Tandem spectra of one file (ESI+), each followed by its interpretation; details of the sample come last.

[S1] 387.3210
#1 [369.3125,102]
#2 [351.3016,75] "C21H39N2O2+ (loss of 2 H2O)"
#3 [133.0966,49] "C5H13N2O2+"
#4 [128.0706,60]
#5 [116.0707,100] "C5H10NO2+"
#6 [115.0866,999] "C5H11N2O+"
#7 [113.0717,45] "C5H9N2O+"
#8 [83.0858,43] "C6H11+"
#9 [70.0654,310] "C4H8N+"
-> [M+H]+ of C21H42N2O4. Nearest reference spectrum 3-hydroxyhexadecanoyl ornithine, CCCCCCCCCCCCCC(O)CC(=O)NC(CCCN)C(=O)O; the fit is partial, so an isomer is as likely. The isomer (3-hydroxypentadecanoyl)lysine fits about as well. tR 328 s.

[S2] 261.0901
#1 [261.0895,70] "C10H17N2O4S+ precursor"
#2 [256.9404,75]
#3 [243.0799,999] "C10H15N2O3S+ (loss of H2O)"
#4 [215.0836,66]
#5 [207.1168,39]
#6 [148.0603,122] "C5H10NO4+"
#7 [147.1126,84] "C6H15N2O2+"
#8 [146.0924,59]
#9 [144.1018,225] "C7H14NO2+"
#10 [130.0862,180] "C6H12NO2+"
#11 [130.0500,52] "C5H8NO3+"
#12 [129.1021,67] "C6H13N2O+"
#13 [126.0913,72] "C7H12NO+"
#14 [112.0759,59] "C6H10NO+"
#15 [101.0597,52] "C5H9O2+"
#16 [86.0965,891] "C5H12N+"
#17 [84.0810,364] "C5H10N+"
#18 [68.9829,32]
#19 [62.8884,33]
#20 [56.9520,31]
-> Ion C10H17N2O4S+, likely [M+H]+ of C10H16N2O4S; structure open. tR 27 s.
Ranked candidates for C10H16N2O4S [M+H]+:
- Biotin sulfoxide, O=C(O)CCCCC1C2NC(=O)NC2C[S+]1[O-]: 0.50
- O=C(O)CCCCC1SC(O)C2NC(=O)NC12: 0.04
- O=C(O)CCCCC1SCC2(O)NC(=O)NC12: 0.03
- O=C(O)CSCC(=O)NC1CCCCNC1=O: 0.03
- not listed: 0.40

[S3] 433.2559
#1 [433.2576,125] "C23H38NaO6+ precursor"
#2 [332.1910,150]
#3 [331.1878,999] "C18H28NaO4+"
#4 [308.9267,72]
#5 [253.1403,311] "C12H22NaO4+"
#6 [152.0553,75]
#7 [58.0765,56]
#8 [51.9213,67]
-> Ion C23H38NaO6+, likely [M+Na]+ of C23H38O6; structure open. tR 456 s.
Ranked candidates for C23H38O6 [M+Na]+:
- CCC(C)C(=O)OC1CCCC2C=CC(C)C(CCC(O)CC(O)CC(=O)O)C21: 0.19
- CCC(C)C(=O)OC1CC(C)CC2C=CCC(CCC(O)CC(O)CC(=O)O)C21: 0.09
- CCC(C)C(=O)OC1CC(O)CC2CCC(C)C(CCC3CC(O)CC(=O)O3)C21: 0.08
- not listed: 0.64

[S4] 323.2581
#1 [323.2578,232] "C20H35O3+ precursor"
#2 [305.2469,146] "C20H33O2+ (loss of H2O)"
#3 [276.2597,66]
#4 [249.1845,152] "C16H25O2+ (loss of C4H10O)"
#5 [224.8489,61]
#6 [163.8889,58]
#7 [157.1223,174] "C9H17O2+"
#8 [149.1324,175] "C11H17+"
#9 [147.1165,172] "C11H15+"
#10 [139.1116,347] "C9H15O+"
#11 [135.1165,168] "C10H15+"
#12 [123.1169,999] "C9H15+"
#13 [121.1011,275] "C9H13+"
#14 [111.1168,204] "C8H15+"
#15 [109.1012,241] "C8H13+"
#16 [107.0853,162] "C8H11+"
#17 [97.1011,254] "C7H13+"
#18 [95.0856,274] "C7H11+"
#19 [93.0698,169] "C7H9+"
#20 [85.0649,64] "C5H9O+"
#21 [81.0701,366] "C6H9+"
#22 [69.0702,297] "C5H9+"
#23 [55.0548,74] "C4H7+"
#24 [53.9018,44]
-> Composition C20H35O3+; not identified further. tR 267 s.

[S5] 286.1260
#1 [286.1256,999] "C11H21NNaO6+ precursor"
#2 [268.1147,115] "C11H19NNaO5+ (loss of H2O)"
#3 [214.9627,23]
#4 [202.0956,23]
#5 [149.9030,24]
#6 [142.0866,27] "C7H12NO2+"
#7 [120.0670,25]
#8 [87.0437,25] "C4H7O2+"
#9 [84.0804,26] "C5H10N+"
#10 [72.0809,60] "C4H10N+"
#11 [70.0653,48] "C4H8N+"
#12 [55.0547,27] "C4H7+"
#13 [54.9736,19]
-> Composition C11H21NNaO6+; not identified further. This ion alone may not settle the call. tR 25 s.

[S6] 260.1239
#1 [260.1250,794] "C10H18N3O5+ precursor"
#2 [256.9416,67]
#3 [254.9526,103]
#4 [243.1718,107]
#5 [242.1399,78]
#6 [242.1142,88] "C10H16N3O4+ (loss of H2O)"
#7 [236.9402,134]
#8 [200.1032,138] "C8H14N3O3+ (loss of C2H4O2)"
#9 [182.0931,36]
#10 [180.0765,31]
#11 [148.0606,113] "C5H10NO4+"
#12 [147.1126,182] "C6H15N2O2+"
#13 [147.0765,187] "C5H11N2O3+"
#14 [146.0923,155] "C5H12N3O2+"
#15 [144.1024,61] "C7H14NO2+"
#16 [143.1173,38]
#17 [142.0865,64] "C7H12NO2+"
#18 [130.0864,182] "C6H12NO2+"
#19 [130.0499,175] "C5H8NO3+"
#20 [129.1021,249] "C6H13N2O+"
#21 [128.0706,49] "C6H10NO2+"
#22 [122.0596,29]
#23 [116.0711,27]
#24 [112.0765,32]
#25 [102.0553,37]
#26 [101.1078,43] "C5H13N2+"
#27 [101.0598,52] "C5H9O2+"
#28 [98.9844,46]
#29 [87.0442,36]
#30 [86.0965,776] "C5H12N+"
#31 [86.0604,45] "C4H8NO+"
#32 [84.0809,999] "C5H10N+"
#33 [84.0445,75] "C4H6NO+"
#34 [72.0812,39]
#35 [69.0704,42] "C5H9+"
#36 [55.0547,27]
-> Ion C10H18N3O5+, likely [M+H]+ of C10H17N3O5; structure open. tR 22 s.

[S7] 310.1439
#1 [310.1437,281] "C19H20NO3+ precursor"
#2 [264.1384,360] "C18H18NO+ (loss of CH2O2)"
#3 [145.0839,45]
#4 [144.0807,999] "C10H10N+"
#5 [133.0646,38]
#6 [125.0824,39]
#7 [107.0494,48] "C7H7O+"
#8 [95.0856,44] "C7H11+"
#9 [81.0700,53] "C6H9+"
#10 [72.0473,27]
-> Ion C19H20NO3+, likely [M+H]+ of C19H19NO3; structure open. tR 281 s.

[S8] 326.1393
#1 [308.1274,81] "C19H18NO3+ (loss of H2O)"
#2 [284.2134,64]
#3 [280.1329,999] "C18H18NO2+ (loss of CH2O2)"
#4 [266.1167,137] "C17H16NO2+ (loss of C2H4O2)"
#5 [238.1221,70] "C16H16NO+ (loss of C3H4O3)"
#6 [146.0601,63] "C9H8NO+"
#7 [133.0649,142] "C9H9O+"
#8 [123.0416,83]
#9 [107.0852,91] "C8H11+"
#10 [83.0493,138] "C5H7O+"
-> Ion formula probably C19H20NO4+. tR 243 s.

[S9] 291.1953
#1 [291.1950,999] "C18H27O3+ precursor"
#2 [273.1846,303] "C18H25O2+ (loss of H2O)"
#3 [219.1382,98]
#4 [173.1335,52]
#5 [171.1167,68] "C13H15+"
#6 [163.1115,54] "C11H15O+"
#7 [161.0960,50] "C11H13O+"
#8 [157.1011,41] "C12H13+"
#9 [149.0963,130] "C10H13O+"
#10 [147.0797,52] "C10H11O+"
#11 [145.1008,129] "C11H13+"
#12 [143.0859,69] "C11H11+"
#13 [135.1162,42] "C10H15+"
#14 [135.0802,129] "C9H11O+"
#15 [131.0856,72] "C10H11+"
#16 [125.0959,40] "C8H13O+"
#17 [123.0801,45] "C8H11O+"
#18 [121.0646,62] "C8H9O+"
#19 [119.0854,117] "C9H11+"
#20 [117.0698,40] "C9H9+"
#21 [111.0807,37] "C7H11O+"
#22 [109.1014,58] "C8H13+"
#23 [109.0647,76] "C7H9O+"
#24 [107.0855,84] "C8H11+"
#25 [107.0490,109] "C7H7O+"
#26 [105.0695,83] "C8H9+"
#27 [99.0801,43] "C6H11O+"
#28 [97.1010,65] "C7H13+"
#29 [95.0855,82] "C7H11+"
#30 [95.0494,40] "C6H7O+"
#31 [93.0699,61] "C7H9+"
#32 [81.0699,55] "C6H9+"
#33 [79.0543,75] "C6H7+"
#34 [67.0545,68] "C5H7+"
#35 [57.0339,88] "C3H5O+"
#36 [55.0547,47] "C4H7+"
-> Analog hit: FA 18:4;O | [M+H-H2O]+ | delta +15.9949 | +O. (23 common, 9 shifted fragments) Ion formula C18H27O3+. The scaffold is a hypothesis. tR 218 s.

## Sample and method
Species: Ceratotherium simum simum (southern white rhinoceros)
MS platform: Q Exactive
Sample metadata: method: C18 reverse phase, positive ESI, Q Exactive; material: feces; health: healthy; extract: methanol-water (1:1); latitude and longitude as deposited: 32.88 N, 117.23 W; setting: zoo; sex: female
Title: SD Zoo - Rhino fecal samples 2019
